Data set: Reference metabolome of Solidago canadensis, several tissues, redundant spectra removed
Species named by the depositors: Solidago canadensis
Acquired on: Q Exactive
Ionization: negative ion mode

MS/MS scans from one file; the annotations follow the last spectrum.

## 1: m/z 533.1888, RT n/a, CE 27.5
311.1144 ... 999 [C15H19O7-],
59.0127 ... 400,
193.0504 ... 385 [C10H9O4-],
134.0367 ... 303 [C8H6O2-•],
175.0397 ... 286 [C10H7O3-],
160.0161 ... 206,
149.0603 ... 142 [C9H9O2-],
191.0560 ... 89 [C7H11O6-],
312.1176 ... 88,
85.0284 ... 36
## 2: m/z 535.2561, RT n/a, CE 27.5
331.1921 ... 999 [C20H27O4-],
332.1957 ... 123,
59.0126 ... 57,
287.2024 ... 57 [C19H27O2-],
373.2023 ... 44 [C22H29O5- (C6H10O5 lost)]
## 3: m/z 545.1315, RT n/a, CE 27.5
353.0672 ... 999 [C19H13O7- (C7H12O6 lost)],
191.0558 ... 937 [C7H11O6-],
545.1309 ... 540 [C26H25O13- (precursor)],
266.0587 ... 194 [C16H10O4-•],
294.0537 ... 132 [C17H10O5-•],
229.0144 ... 129,
85.0284 ... 123,
309.0776 ... 115 [C18H13O5-],
93.0336 ... 114,
109.0287 ... 111,
354.0702 ... 111,
267.0659 ... 109 [C16H11O4-],
281.0826 ... 87 [C17H13O4-],
146.0368 ... 80
## 4: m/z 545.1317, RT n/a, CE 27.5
353.0671 ... 999 [C19H13O7- (C7H12O6 lost)],
191.0558 ... 707 [C7H11O6-],
266.0588 ... 304 [C16H10O4-•],
545.1328 ... 188 [C26H25O13- (precursor)],
281.0826 ... 149 [C17H13O4-],
309.0775 ... 131 [C18H13O5-],
294.0539 ... 130 [C17H10O5-•],
354.0706 ... 130,
229.0142 ... 114,
85.0284 ... 104,
265.0511 ... 97 [C16H9O4-],
267.0659 ... 92,
93.0336 ... 70,
109.0287 ... 70
## 5: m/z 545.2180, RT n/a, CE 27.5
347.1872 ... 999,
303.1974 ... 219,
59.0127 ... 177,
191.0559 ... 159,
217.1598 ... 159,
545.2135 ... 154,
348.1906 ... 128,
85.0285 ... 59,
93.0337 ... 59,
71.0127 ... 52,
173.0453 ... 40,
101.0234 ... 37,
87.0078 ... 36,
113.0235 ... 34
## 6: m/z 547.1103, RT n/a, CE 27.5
191.0558 ... 999 [C7H11O6-],
135.0445 ... 578 [C8H7O2-],
179.0346 ... 410 [C9H7O4-],
193.0140 ... 399 [C9H5O5-],
173.0452 ... 361 [C7H9O5-],
353.0887 ... 293 [C16H17O9- (C9H6O5 lost)],
93.0336 ... 244,
149.0237 ... 173,
137.0239 ... 172 [C7H5O3-],
161.0240 ... 163 [C9H5O3-],
139.0394 ... 127,
121.0286 ... 113,
335.0784 ... 108 [C16H15O8-],
123.0446 ... 106 [C7H7O2-]
## 7: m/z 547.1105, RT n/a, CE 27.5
191.0559 ... 999 [C7H11O6-],
135.0445 ... 396 [C8H7O2-],
179.0347 ... 388 [C9H7O4-],
193.0140 ... 297 [C9H5O5-],
353.0886 ... 289 [C16H17O9- (C9H6O5 lost)],
173.0451 ... 179 [C7H9O5-],
93.0336 ... 155,
149.0239 ... 122 [C8H5O3-],
137.0237 ... 103,
139.0395 ... 101 [C7H7O3-],
123.0444 ... 99,
167.0346 ... 97 [C8H7O4-],
385.0783 ... 97 [C16H17O11- (C9H6O3 lost)],
72.9920 ... 83
## 8: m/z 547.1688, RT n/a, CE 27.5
152.0110 ... 999,
547.1682 ... 838 [C23H22F3N8O5- (precursor)],
108.0208 ... 543,
73.0284 ... 180,
429.1047 ... 169,
109.0290 ... 110 [C6H5O2-],
191.0559 ... 105 [C6H6F3N4-],
117.0548 ... 85,
153.0164 ... 55,
503.1409 ... 52 [C21H18F3N8O4- (C2H4O lost)],
59.0127 ... 43,
85.0286 ... 41,
163.0398 ... 39,
71.0129 ... 36
## 9: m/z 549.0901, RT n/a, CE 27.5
300.0282 ... 999 [C15H8O7-•],
271.0253 ... 568,
505.0998 ... 555 [C23H21O13- (CO2 lost)],
301.0353 ... 388 [C15H9O7-],
255.0303 ... 277,
151.0032 ... 113,
243.0302 ... 109 [C13H7O5-],
506.1027 ... 98,
272.0300 ... 61,
191.0556 ... 58 [C7H11O6-],
178.9985 ... 57,
59.0126 ... 44,
135.0445 ... 33
## 10: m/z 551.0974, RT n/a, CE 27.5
191.0558 ... 999 [C7H11O6-],
353.0884 ... 967 [C16H17O9- (C9H7ClO3 lost)],
179.0346 ... 533 [C9H7O4-],
135.0445 ... 416 [C8H7O2-],
152.0109 ... 225 [C7H4O4-•],
161.0240 ... 140 [C9H5O3-],
354.0919 ... 95,
59.0127 ... 93,
108.0210 ... 91,
133.0289 ... 74 [C8H5O2-],
85.0284 ... 72,
173.0451 ... 71 [C7H9O5-],
177.0191 ... 65 [C9H5O4-],
429.1054 ... 61 [C18H21O12- (C7H3Cl lost)]
## 11: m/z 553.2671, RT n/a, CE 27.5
313.1817 ... 999 [C20H25O3-],
331.1923 ... 937 [C20H27O4-],
59.0127 ... 560,
189.1284 ... 186 [C13H17O-],
97.0285 ... 154,
205.0869 ... 131 [C12H13O3-],
314.1853 ... 114,
332.1953 ... 105,
113.0236 ... 96,
71.0127 ... 89,
89.0234 ... 80,
127.0757 ... 69,
269.1919 ... 60 [C19H25O-],
101.0235 ... 52
## 12: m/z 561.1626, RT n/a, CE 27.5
191.0558 ... 999 [C7H11O6-],
93.0336 ... 223,
369.0987 ... 212 [C20H17O7- (C7H12O6 lost)],
161.0239 ... 155 [C9H5O3-],
351.0727 ... 118 [C16H15O9-],
133.0288 ... 110,
173.0451 ... 89 [C7H9O5-],
160.0161 ... 87,
85.0284 ... 79,
87.0077 ... 63,
135.0446 ... 59 [C8H7O2-],
561.1644 ... 49 [C27H29O13- (precursor)],
192.0590 ... 44,
151.0397 ... 43 [C8H7O3-]
## 13: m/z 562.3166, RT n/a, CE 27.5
365.2705 ... 999 [C22H37O4- (C5H12NO5P lost)],
562.3165 ... 278 [C27H49NO9P- (precursor)],
199.1339 ... 233 [C11H19O3-],
366.2743 ... 152,
78.9580 ... 96,
347.2600 ... 62 [C22H35O3-],
214.0490 ... 35,
279.1972 ... 34,
140.0113 ... 31
## 14: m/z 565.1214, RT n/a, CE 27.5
191.0558 ... 999 [C7H11O6-],
135.0445 ... 627 [C8H7O2-],
137.0238 ... 519 [C7H5O3-],
179.0346 ... 507 [C9H7O4-],
173.0451 ... 476 [C7H9O5-],
72.9920 ... 351,
247.0461 ... 342 [C9H11O8-],
93.0336 ... 329,
353.0885 ... 260 [C16H17O9-],
161.0239 ... 143 [C9H5O3-],
123.0443 ... 132,
149.0239 ... 116 [C8H5O3-],
193.0139 ... 113 [C9H5O5-],
85.0284 ... 102
## 15: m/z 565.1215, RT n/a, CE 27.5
191.0558 ... 999 [C7H11O6-],
135.0445 ... 579 [C8H7O2-],
179.0346 ... 542 [C9H7O4-],
173.0452 ... 470 [C7H9O5-],
137.0238 ... 447 [C7H5O3-],
72.9920 ... 368,
161.0239 ... 308 [C9H5O3-],
93.0336 ... 299,
247.0462 ... 292 [C9H11O8-],
59.0127 ... 259,
505.2661 ... 228,
353.0887 ... 217 [C16H17O9-],
89.0234 ... 194,
71.0127 ... 188
## 16: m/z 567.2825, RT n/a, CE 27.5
523.2921 ... 999 [C28H43O9- (CO2 lost)],
59.0126 ... 501,
524.2961 ... 196,
71.0126 ... 191,
481.2817 ... 188 [C26H41O8- (C3H2O3 lost)],
101.0234 ... 169,
85.0285 ... 145,
319.2287 ... 140 [C20H31O3-],
175.0395 ... 133 [C10H7O3-],
191.0557 ... 117 [C7H11O6-],
160.0159 ... 114,
113.0237 ... 95,
73.0284 ... 87,
463.2715 ... 87 [C26H39O7- (C3H4O4 lost)]
## 17: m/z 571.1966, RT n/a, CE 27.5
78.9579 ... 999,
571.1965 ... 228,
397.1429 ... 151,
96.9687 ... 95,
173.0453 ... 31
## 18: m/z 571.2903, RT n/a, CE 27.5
571.2904 ... 999 [C25H48O12P- (precursor)],
255.2334 ... 676 [C16H31O2-],
78.9580 ... 568,
152.9954 ... 542 [C3H6O5P-],
241.0123 ... 279 [C6H10O8P-],
96.9687 ... 139,
315.0495 ... 76 [C9H16O10P-],
256.2370 ... 65,
391.2272 ... 40 [C19H36O6P- (C6H12O6 lost)]
## 19: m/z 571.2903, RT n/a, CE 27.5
571.2900 ... 999 [C25H48O12P- (precursor)],
152.9952 ... 737 [C3H6O5P-],
255.2332 ... 711 [C16H31O2-],
78.9579 ... 650,
241.0120 ... 299 [C6H10O8P-],
96.9687 ... 130,
333.2076 ... 116,
315.0496 ... 76 [C9H16O10P-],
409.2368 ... 66 [C19H38O7P- (C6H10O5 lost)],
256.2367 ... 62,
391.2263 ... 49 [C19H36O6P- (C6H12O6 lost)]
## 20: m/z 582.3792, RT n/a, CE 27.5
283.2650 ... 999 [C18H35O2-],
508.3422 ... 726 [C25H51NO7P- (C3H6O2 lost)],
59.0127 ... 219,
78.9580 ... 186,
509.3454 ... 113,
284.2689 ... 104,
224.0695 ... 76 [C7H15NO5P-],
152.9955 ... 39 [C3H6O5P-]

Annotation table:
1 (533.1888): Composition C23H33O14-; not identified further. Estimated probability 0.97.
2 (535.2561): Likely formula C28H40O10 ([M-H]-, ion C28H39O10-).
3 (545.1315): Composition C26H25O13-; not identified further. Estimated probability 1.00.
4 (545.1317): Composition C26H25O13-; not identified further. Estimated probability 1.00.
5 (545.2180): Not annotated.
6 (547.1103): Composition C25H23O14-; not identified further. Class: Organooxygen compounds. Estimated probability 1.00.
7 (547.1105): Composition C25H23O14-; not identified further.
8 (547.1688): Formula C23H23F3N8O5 ([M-H]-), rings plus double bonds: 15. No structure assigned.
9 (549.0901): Likely formula C24H22O15 ([M-H]-, ion C24H21O15-). Class: Flavonoids. Estimated probability 0.99.
Possible structures for C24H22O15 [M-H]- (probability): Quercetin 3-O-malonylglucoside, O=C(O)CC(=O)OCC1OC(Oc2c(-c3ccc(O)c(O)c3)oc3cc(O)cc(O)c3c2=O)C(O)C(O)C1O 0.30; O=C(O)CC(=O)OC1C(Oc2c(-c3ccc(O)c(O)c3)oc3cc(O)cc(O)c3c2=O)OC(CO)C(O)C1O 0.08; O=C(O)CC(=O)OC1C(O)C(CO)OC(Oc2c(-c3ccc(O)c(O)c3)oc3cc(O)cc(O)c3c2=O)C1O 0.06; not listed 0.56
10 (551.0974): Composition C25H24ClO12-; not identified further.
Possible structures for C25H24O12 [M+Cl]- (probability): Isochlorogenic acid A, O=C(C=Cc1ccc(O)c(O)c1)OC1CC(O)(C(=O)O)CC(OC(=O)C=Cc2ccc(O)c(O)c2)C1O 0.30; Cynarin, O=C(C=Cc1ccc(O)c(O)c1)OC1CC(OC(=O)C=Cc2ccc(O)c(O)c2)(C(=O)O)CC(O)C1O 0.19; 3,4-di-O-caffeoylquinic acid, O=C(C=Cc1ccc(O)c(O)c1)OC1CC(O)(C(=O)O)CC(O)C1OC(=O)C=Cc1ccc(O)c(O)c1 0.10; not listed 0.41
11 (553.2671): Likely formula C26H38O9 ([M+CH3COO]-, ion C28H41O11-). Class: Prenol lipids. Estimated probability 0.92.
Possible structures for C26H38O9 [M+CH3COO]- (probability): Paniculoside III, C=C1C(=O)C23CCC4C(C)(C(=O)OC5OC(CO)C(O)C(O)C5O)CCCC4(C)C2C(O)CC1C3 0.07; C=C1C(=O)C23CCC4C(C)(C(=O)OC5OC(CO)C(O)C(O)C5O)CCCC4(C)C2(O)CCC1C3 0.05; not listed 0.88
12 (561.1626): Composition C27H29O13-; not identified further.
13 (562.3166): Likely formula C27H50NO9P ([M-H]-, ion C27H49NO9P-). Estimated probability 0.97.
14 (565.1214): Likely formula C25H26O15 ([M-H]-, ion C25H25O15-). Class: Organooxygen compounds. Estimated probability 0.94.
15 (565.1215): Likely formula C25H26O15 ([M-H]-, ion C25H25O15-). Estimated probability 0.93.
16 (567.2825): Likely formula C29H44O11 ([M-H]-, ion C29H43O11-). Estimated probability 0.93.
17 (571.1966): Unknown.
18 (571.2903): Fragments are those of a lysophosphatidylinositol. Mass fits LPI 16:0, C25H49O12P, as [M-H]-.
19 (571.2903): LPI 16:0, C25H49O12P, [M-H]-; lysophosphatidylinositol by its class-specific fragments.
20 (582.3792): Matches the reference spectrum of LPC 18:0: C26H54NO7P, ion [M+CH3COO]-.
